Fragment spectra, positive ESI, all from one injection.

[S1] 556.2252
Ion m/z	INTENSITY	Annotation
209.081	100	C11H13O4+
195.065	16	C10H11O4+
191.070	5	C11H11O3+
177.055	21	C10H9O3+
149.060	7	C9H9O2+
Which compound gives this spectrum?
Ion C22H38NO15+, likely [M+NH4]+ of C22H34O15; structure open. Confidence 0.98. Retention 170 s.

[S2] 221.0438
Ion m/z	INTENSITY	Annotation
221.044	16	C11H9O5+ (precursor)
207.029	11	C10H7O5+ (loss of CH2)
193.049	100	C10H9O4+ (loss of CO)
189.018	27
179.034	5	C9H7O4+ (loss of C2H2O)
165.055	5	C9H9O3+ (loss of C2O2)
161.023	83	C9H5O3+ (loss of C2H4O2)
151.039	9	C8H7O3+ (loss of C3H2O2)
133.028	35	C8H5O2+ (loss of C3H4O3)
121.065	5	C8H9O+ (loss of C3O4)
105.034	9	C7H5O+
90.977	9
Best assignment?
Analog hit: IsoFerulic acid | COc1ccc(C=CC(=O)O)cc1O | [M+H-H2O]+ | delta +43.9898 | +CO2. That gives C11H9O5+. Treat the relationship as a lead only. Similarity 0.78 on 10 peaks. Retention 173 s.

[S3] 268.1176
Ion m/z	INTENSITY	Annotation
268.118	100	C13H18NO5+ (precursor)
250.107	15	C13H16NO4+ (loss of H2O)
236.091	15	C12H14NO4+ (loss of CH4O)
224.091	5	C11H14NO4+ (loss of C2H4O)
218.081	2	C12H12NO3+ (loss of CH6O2)
210.076	4	C10H12NO4+ (loss of C3H6O)
208.097	2	C11H14NO3+ (loss of C2H4O2)
206.081	4	C11H12NO3+ (loss of C2H6O2)
198.076	1	C9H12NO4+ (loss of C4H6O)
194.081	4	C10H12NO3+ (loss of C3H6O2)
193.073	1
192.102	1	C11H14NO2+ (loss of C2H4O3)
192.065	5	C10H10NO3+ (loss of C3H8O2)
166.086	1	C9H12NO2+
158.081	2	C7H12NO3+
150.055	2	C8H8NO2+
148.075	1	C9H10NO+
108.045	2	C6H6NO+
Which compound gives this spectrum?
Ion formula C13H18NO5+; adduct and structure open. Confidence 1.00. Retention 173 s.

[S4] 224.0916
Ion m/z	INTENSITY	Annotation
224.091	100	C11H14NO4+ (precursor)
206.081	29	C11H12NO3+ (loss of H2O)
192.065	34	C10H10NO3+ (loss of CH4O)
191.057	7	C10H9NO3+•
180.065	1	C9H10NO3+ (loss of C2H4O)
178.086	2	C10H12NO2+ (loss of CH2O2)
174.055	2	C10H8NO2+ (loss of CH6O2)
166.050	8	C8H8NO3+ (loss of C3H6O)
164.070	8	C9H10NO2+ (loss of C2H4O2)
154.050	2	C7H8NO3+ (loss of C4H6O)
150.055	14	C8H8NO2+ (loss of C3H6O2)
149.047	4	C8H7NO2+•
148.076	4	C9H10NO+ (loss of C2H4O3)
148.039	2	C8H6NO2+ (loss of C3H8O2)
147.068	2
146.060	5	C9H8NO+ (loss of C2H6O3)
122.060	3	C7H8NO+
108.045	2	C6H6NO+
What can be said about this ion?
Ion formula C11H14NO4+; adduct and structure open. Confidence 0.99. Retention 174 s.

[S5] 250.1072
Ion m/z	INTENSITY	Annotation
250.107	100	C13H16NO4+ (precursor)
232.067	2
222.112	4	C12H16NO3+ (loss of CO)
220.097	12	C12H14NO3+ (loss of CH2O)
218.081	10	C12H12NO3+ (loss of CH4O)
208.097	2	C11H14NO3+ (loss of C2H2O)
206.081	17	C11H12NO3+ (loss of C2H4O)
205.074	2
191.094	3	C11H13NO2+•
190.086	5	C11H12NO2+ (loss of C2H4O2)
180.065	11	C9H10NO3+ (loss of C4H6O)
178.086	2	C10H12NO2+ (loss of C3H4O2)
176.071	26	C10H10NO2+ (loss of C3H6O2)
174.055	2	C10H8NO2+ (loss of C3H8O2)
168.065	8	C8H10NO3+ (loss of C5H6O)
146.060	4	C9H8NO+
140.071	2	C7H10NO2+
136.039	3	C7H6NO2+
What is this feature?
Ion formula C13H16NO4+; adduct and structure open. Confidence 0.99. Retention 174 s.

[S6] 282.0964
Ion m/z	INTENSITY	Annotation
282.097	100	C13H16NO6+ (precursor)
264.086	14	C13H14NO5+ (loss of H2O)
250.071	15	C12H12NO5+ (loss of CH4O)
249.063	2	C12H11NO5+•
224.055	8	C10H10NO5+ (loss of C3H6O)
222.076	4	C11H12NO4+ (loss of C2H4O2)
220.097	2	C12H14NO3+ (loss of CH2O3)
208.060	8	C10H10NO4+ (loss of C3H6O2)
207.066	2	C11H11O4+ (loss of C2H5NO2)
207.052	2	C10H9NO4+•
206.081	1	C11H12NO3+ (loss of C2H4O3)
204.066	4	C11H10NO3+ (loss of C2H6O3)
196.061	1	C9H10NO4+ (loss of C4H6O2)
180.065	2	C9H10NO3+
176.071	2	C10H10NO2+
166.050	1	C8H8NO3+
163.039	2	C9H7O3+
135.044	2	C8H7O2+
Best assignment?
Ion formula C13H16NO6+; adduct and structure open. Confidence 0.99. Retention 175 s.

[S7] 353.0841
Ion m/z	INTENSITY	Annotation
353.084	100	C14H18NaO9+ (precursor)
321.098	2
272.065	10
224.092	3
221.042	58	C9H10NaO5+
200.044	2
195.065	22	C10H11O4+
191.070	14
182.033	2
177.055	5	C10H9O3+
170.033	2
159.044	3	C10H7O2+
155.031	39	C5H8NaO4+
133.065	2	C9H9O+
131.049	2
130.050	3
What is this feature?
Ion C14H18NaO9+, likely [M+Na]+ of C14H18O9; structure open. Confidence 0.98. Retention 176 s.

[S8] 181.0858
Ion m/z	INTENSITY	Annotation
163.075	100	C10H11O2+ (loss of H2O)
149.060	5	C9H9O2+ (loss of CH4O)
135.080	12	C9H11O+ (loss of CH2O2)
121.065	8	C8H9O+ (loss of C2H4O2)
119.086	20	C9H11+ (loss of CH2O3)
117.070	5	C9H9+ (loss of CH2O2 + H2O)
107.086	8	C8H11+ (loss of C2H2O3)
105.070	7	C8H9+ (loss of C2H4O3)
93.070	5	C7H9+ (loss of C3H4O3)
91.055	13	C7H7+ (loss of C3H6O3)
79.055	4	C6H7+
Identity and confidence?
Ion C10H13O3+, likely [M+H]+ of C10H12O3; structure open. Confidence 0.87. Retention 177 s.

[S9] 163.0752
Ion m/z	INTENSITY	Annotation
163.075	100	C10H11O2+ (precursor)
139.982	4
135.080	44	C9H11O+ (loss of CO)
135.044	13	C8H7O2+ (loss of C2H4)
119.086	83	C9H11+ (loss of CO2)
117.070	40	C9H9+ (loss of CH2O2)
115.055	6	C9H7+ (loss of CH4O2)
109.065	6	C7H9O+ (loss of C3H2O)
107.086	51	C8H11+ (loss of C2O2)
107.049	10	C7H7O+ (loss of C3H4O)
105.070	48	C8H9+ (loss of C2H2O2)
103.055	5	C8H7+ (loss of C2H4O2)
95.050	6	C6H7O+ (loss of C4H4O)
93.070	19	C7H9+ (loss of C3H2O2)
93.034	11	C6H5O+ (loss of C4H6O)
91.055	95	C7H7+ (loss of C3H4O2)
81.070	5	C6H9+ (loss of C4H2O2)
79.055	44	C6H7+ (loss of C4H4O2)
Annotation?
Ion formula C10H11O2+; adduct and structure open. Confidence 1.00. Retention 177 s.

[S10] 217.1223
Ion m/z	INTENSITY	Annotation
217.122	61	C14H17O2+ (precursor)
199.148	12
199.112	60	C14H15O+ (loss of H2O)
189.127	100	C13H17O+ (loss of CO)
184.088	17	C13H12O+•
181.101	8	C14H13+ (loss of 2 H2O)
175.112	9	C12H15O+ (loss of C2H2O)
174.104	48	C12H14O+•
173.096	11	C12H13O+ (loss of C2H4O)
171.117	33	C13H15+ (loss of CH2O2)
159.117	9	C12H15+ (loss of C2H2O2)
159.081	8	C11H11O+ (loss of C3H6O)
157.101	14	C12H13+ (loss of C2H4O2)
156.094	12	C12H12+•
145.101	7	C11H13+ (loss of C3H4O2)
143.085	9	C11H11+ (loss of C3H6O2)
133.101	8	C10H13+ (loss of C4H4O2)
119.086	11	C9H11+ (loss of C5H6O2)
What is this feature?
Ion formula C14H17O2+; adduct and structure open. Confidence 1.00. Retention 178 s.

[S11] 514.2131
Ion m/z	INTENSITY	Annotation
249.061	19	C9H13O8+
231.138	16	C15H19O2+
231.050	47	C9H11O7+
219.139	4
213.127	11	C15H17O+
213.039	8	C9H9O6+
201.127	3
159.029	8	C6H7O5+
145.049	44	C6H9O4+
127.039	100	C6H7O3+
122.027	6
109.029	27	C6H5O2+
105.019	72	C3H5O4+
99.044	14	C5H7O2+
97.029	47	C5H5O2+
87.008	27	C3H3O3+
85.029	62	C4H5O2+
81.034	12	C5H5O+
Identity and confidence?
Ion C20H36NO14+, likely [M+NH4]+ of C20H32O14; structure open. Confidence 0.95. Retention 179 s.

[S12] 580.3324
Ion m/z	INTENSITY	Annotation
321.205	6
303.195	13	C19H27O3+
259.169	9	C17H23O2+
219.174	9	C15H23O+
201.164	8	C15H21+
193.159	63	C13H21O+
177.164	19	C13H21+
175.148	68	C13H19+
173.132	48	C13H17+
159.117	7	C12H15+
147.065	14	C6H11O4+
129.055	52	C6H9O3+
119.086	14	C9H11+
111.044	6	C6H7O2+
97.029	6	C5H5O2+
95.086	6	C7H11+
85.029	100	C4H5O2+
83.050	10	C5H7O+
Identity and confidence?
Ion C27H50NO12+, likely [M+NH4]+ of C27H46O12; structure open. Confidence 0.99. Retention 181 s.

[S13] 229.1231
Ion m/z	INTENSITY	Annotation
229.122	42	C15H17O2+ (precursor)
214.099	3
211.113	13	C15H15O+ (loss of H2O)
201.127	14	C14H17O+ (loss of CO)
199.112	100	C14H15O+ (loss of CH2O)
196.088	5
186.104	7
184.088	7
183.117	6	C14H15+ (loss of CH2O2)
179.070	4
173.132	5	C13H17+ (loss of C2O2)
171.117	7	C13H15+ (loss of C2H2O2)
165.091	8	C10H13O2+ (loss of C5H4)
156.093	7
151.075	14	C9H11O2+ (loss of C6H6)
133.065	5	C9H9O+ (loss of C6H8O)
111.044	3
105.070	11	C8H9+
Identity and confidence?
Ion formula C15H17O2+; adduct and structure open. Confidence 1.00. Retention 182 s.

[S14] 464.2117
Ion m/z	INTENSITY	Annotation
163.060	12	C6H11O5+
145.049	66	C6H9O4+
127.039	40	C6H7O3+
109.029	9	C6H5O2+
105.070	5	C8H9+
99.044	5	C5H7O2+
97.029	27	C5H5O2+
91.039	6	C3H7O3+
85.029	100	C4H5O2+
81.034	3
What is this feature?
Ion C20H34NO11+, likely [M+NH4]+ of C20H30O11; structure open. Class: Organooxygen compounds. Confidence 1.00. Retention 182 s.
Possible structures for C20H30O11 [M+NH4]+ (probability): OCC1OC(OCC2OC(OCCc3ccccc3)C(O)C(O)C2O)C(O)C(O)C1O (0.13); Phenethyl sophoroside, OCC1OC(OC2C(OCCc3ccccc3)OC(CO)C(O)C2O)C(O)C(O)C1O (0.07); none of these (0.80)

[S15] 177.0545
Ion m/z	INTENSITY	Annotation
177.054	35	C10H9O3+ (precursor)
149.060	100	C9H9O2+ (loss of CO)
128.951	4
121.065	21	C8H9O+ (loss of C2O2)
105.070	3
95.050	5	C6H7O+ (loss of C4H2O2)
93.070	33	C7H9+ (loss of C3O3)
91.055	10	C7H7+ (loss of C3H2O3)
Identity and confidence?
Ion formula C10H9O3+; adduct and structure open. Class: Benzofurans. Confidence 1.00. Retention 182 s.

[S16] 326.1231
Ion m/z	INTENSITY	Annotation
326.123	100	C15H20NO7+ (precursor)
308.112	14	C15H18NO6+ (loss of H2O)
294.097	18	C14H16NO6+ (loss of CH4O)
282.097	81	C13H16NO6+ (loss of C2H4O)
264.123	14
264.087	37	C13H14NO5+ (loss of C2H6O2)
250.072	9	C12H12NO5+ (loss of C3H8O2)
246.076	5	C13H12NO4+ (loss of C2H8O3)
224.055	12	C10H10NO5+
207.065	16	C11H11O4+
206.082	5	C11H12NO3+
191.058	4
177.055	19	C10H9O3+
175.039	4	C10H7O3+
149.060	4	C9H9O2+
129.128	4
102.055	7	C4H8NO2+
85.029	4	C4H5O2+
What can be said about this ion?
Best ion formula, uncertain: C15H20NO7+. Confidence 0.89. Retention 183 s.

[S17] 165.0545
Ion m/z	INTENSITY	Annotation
165.055	100	C9H9O3+ (precursor)
147.044	13	C9H7O2+ (loss of H2O)
137.060	77	C8H9O2+ (loss of CO)
133.065	7
133.029	4	C8H5O2+ (loss of CH4O)
125.023	10	C6H5O3+ (loss of C3H4)
123.044	23	C7H7O2+ (loss of C2H2O)
121.065	68	C8H9O+ (loss of CO2)
121.029	10	C7H5O2+ (loss of C2H4O)
119.049	15	C8H7O+ (loss of CH2O2)
109.065	40	C7H9O+ (loss of C2O2)
105.070	30
103.055	4	C8H7+ (loss of CH2O3)
95.050	22	C6H7O+ (loss of C3H2O2)
93.070	30	C7H9+ (loss of C2O3)
91.055	33	C7H7+ (loss of C2H2O3)
81.070	33	C6H9+ (loss of C3O3)
79.055	11	C6H7+ (loss of C3H2O3)
What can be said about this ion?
Ion formula C9H9O3+; adduct and structure open. May be an in-source fragment. Confidence 1.00. Retention 183 s.

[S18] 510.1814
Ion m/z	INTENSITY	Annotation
209.081	100	C11H13O4+
195.065	17	C10H11O4+
177.055	22	C10H9O3+
149.060	6	C9H9O2+
127.039	3
What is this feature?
Ion formula C20H32NO14+; adduct and structure open. Confidence 1.00. Retention 184 s.

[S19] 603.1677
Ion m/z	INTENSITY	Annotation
603.168	100	C27H32NaO14+ (precursor)
543.145	5
541.168	14	C26H30NaO11+ (loss of CH2O3)
361.089	32	C16H18NaO8+
345.095	2	C16H18NaO7+
289.068	2	C13H14NaO6+
273.073	1
259.058	3	C12H12NaO5+
217.047	22	C10H10NaO4+
174.055	1
173.057	5	C9H10NaO2+
172.050	2
114.103	1
Best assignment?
Ion C27H32NaO14+, likely [M+Na]+ of C27H32O14; structure open. Confidence 0.91. Retention 185 s.

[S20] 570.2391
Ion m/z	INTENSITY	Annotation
229.107	4
211.096	100	C11H15O4+
197.081	4	C10H13O4+
193.086	18	C11H13O3+
179.070	3
165.091	31	C10H13O2+
151.075	4
133.065	5	C9H9O+
125.060	7	C7H9O2+
105.070	10	C8H9+
85.029	7	C4H5O2+
Identity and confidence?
Ion C23H40NO15+, likely [M+NH4]+ of C23H36O15; structure open. Confidence 0.99. Retention 185 s.

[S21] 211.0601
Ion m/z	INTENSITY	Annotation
211.060	100	C10H11O5+ (precursor)
193.049	35	C10H9O4+ (loss of H2O)
179.070	5
179.034	6	C9H7O4+ (loss of CH4O)
175.039	5	C10H7O3+ (loss of 2 H2O)
165.091	6
165.055	7	C9H9O3+ (loss of CH2O2)
151.075	10
151.039	16	C8H7O3+ (loss of C2H4O2)
147.044	13	C9H7O2+ (loss of CH2O2 + H2O)
137.060	4	C8H9O2+ (loss of C2H2O3)
133.065	5	C9H9O+ (loss of CH2O4)
125.060	9	C7H9O2+ (loss of C3H2O3)
123.080	4	C8H11O+ (loss of C2O4)
123.044	7	C7H7O2+ (loss of C3H4O3)
119.049	4	C8H7O+ (loss of C2H4O4)
105.070	8	C8H9+
79.055	4	C6H7+
What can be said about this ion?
Ion formula C10H11O5+; adduct and structure open. Confidence 1.00. Retention 186 s.

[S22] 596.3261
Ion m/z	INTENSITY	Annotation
253.179	74	C15H25O3+
235.169	84	C15H23O2+
223.170	10	C14H23O2+
219.174	16	C15H23O+
217.159	66	C15H21O+
205.159	24	C14H21O+
201.163	21	C15H21+
199.148	36	C15H19+
189.164	10	C14H21+
187.148	15	C14H19+
181.049	11
159.117	11	C12H15+
147.065	17	C6H11O4+
145.101	10	C11H13+
129.055	48	C6H9O3+
107.086	13	C8H11+
85.029	100	C4H5O2+
81.071	10	C6H9+
Annotation?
Ion C27H50NO13+, likely [M+NH4]+ of C27H46O13; structure open. Confidence 0.99. Retention 187 s.

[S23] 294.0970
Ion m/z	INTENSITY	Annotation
294.097	25	C14H16NO6+ (precursor)
276.086	27	C14H14NO5+ (loss of H2O)
232.097	11	C13H14NO3+ (loss of CH2O3)
208.060	100	C10H10NO4+ (loss of C4H6O2)
176.034	9	C9H6NO3+
87.045	28	C4H7O2+
Which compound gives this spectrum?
Ion C14H16NO6+, likely [M+H]+ of C14H15NO6; structure open. Confidence 0.72. Retention 188 s.

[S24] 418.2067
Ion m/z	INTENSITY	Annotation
239.128	24	C13H19O4+
221.117	100	C13H17O3+
207.137	4
203.107	27	C13H15O2+
193.122	10	C12H17O2+
179.107	7	C11H15O2+
177.127	25	C12H17O+
175.112	49	C12H15O+
161.096	44	C11H13O+
159.117	24	C12H15+
133.101	9	C10H13+
133.065	41	C9H9O+
131.086	5	C10H11+
123.081	4
119.086	6	C9H11+
107.086	4
105.070	3
95.086	8	C7H11+
Identity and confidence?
Ion C19H32NO9+, likely [M+NH4]+ of C19H28O9; structure open. Confidence 0.97. Retention 189 s.

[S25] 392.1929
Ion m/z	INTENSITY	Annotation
212.100	4
195.101	100	C11H15O3+
177.091	36	C11H13O2+
166.094	3
165.091	4
149.096	6	C10H13O+
145.065	19	C10H9O+
135.080	13	C9H11O+
117.070	15	C9H9+
Best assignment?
Ion C17H30NO9+, likely [M+NH4]+ of C17H26O9; structure open. Confidence 0.92. Retention 190 s.

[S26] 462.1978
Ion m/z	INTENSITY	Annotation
209.081	4	C11H13O4+
197.081	4	C10H13O4+
191.070	4
163.060	3
161.044	9	C6H9O5+
145.049	22	C6H9O4+
127.039	15	C6H7O3+
115.039	10	C5H7O3+
97.029	100	C5H5O2+
85.029	37	C4H5O2+
What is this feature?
Ion C20H32NO11+, likely [M+NH4]+ of C20H28O11; structure open. Class: Organooxygen compounds. Confidence 0.95. Retention 191 s.

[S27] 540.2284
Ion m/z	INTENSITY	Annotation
229.107	4	C11H17O5+
211.096	100	C11H15O4+
197.080	4
193.086	19	C11H13O3+
179.070	4
165.091	31	C10H13O2+
151.075	3
133.065	5	C9H9O+
125.060	7	C7H9O2+
115.039	3
105.070	10	C8H9+
Which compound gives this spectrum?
Ion C22H38NO14+, likely [M+NH4]+ of C22H34O14; structure open. Confidence 1.00. Retention 191 s.

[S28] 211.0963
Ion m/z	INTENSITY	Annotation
211.096	9	C11H15O4+ (precursor)
193.085	8	C11H13O3+ (loss of H2O)
179.070	8	C10H11O3+ (loss of CH4O)
165.091	50	C10H13O2+ (loss of CH2O2)
151.075	64	C9H11O2+ (loss of C2H4O2)
139.075	4
133.065	55	C9H9O+ (loss of C2H6O3)
125.060	33	C7H9O2+ (loss of C4H6O2)
107.049	10	C7H7O+
105.070	100	C8H9+
97.065	5	C6H9O+
81.070	11	C6H9+
79.055	18	C6H7+
Identity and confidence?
Ion formula C11H15O4+; adduct and structure open. Confidence 1.00. Retention 191 s.
Possible structures for C11H14O4 [M+H]+ (probability): COC(=O)C1CC=CC2(C)COC(=O)C12 (0.04); COC(=O)C1CC=CC2C(C)OC(=O)C12 (0.03); COC(=O)C1COC(=O)C2=C(C)CCC21 (in silico) (0.03); none of these (0.90)

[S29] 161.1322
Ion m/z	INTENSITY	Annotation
161.132	97	C12H17+ (precursor)
133.101	22	C10H13+ (loss of C2H4)
119.086	100	C9H11+ (loss of C3H6)
105.070	52	C8H9+ (loss of C4H8)
91.055	6	C7H7+ (loss of C5H10)
81.070	4	C6H9+ (loss of C6H8)
What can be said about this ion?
Ion formula C12H17+; adduct and structure open. Confidence 1.00. Retention 192 s.

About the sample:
Organism or sample type: Stachytarpheta cayennensis
Instrument: Q Exactive
This injection: method: C18 reverse phase, positive mode, Q Exactive; latitude and longitude as deposited: 21.64 N, 158.05 W; material: plant; extract: methanol-water (4:1)
Study: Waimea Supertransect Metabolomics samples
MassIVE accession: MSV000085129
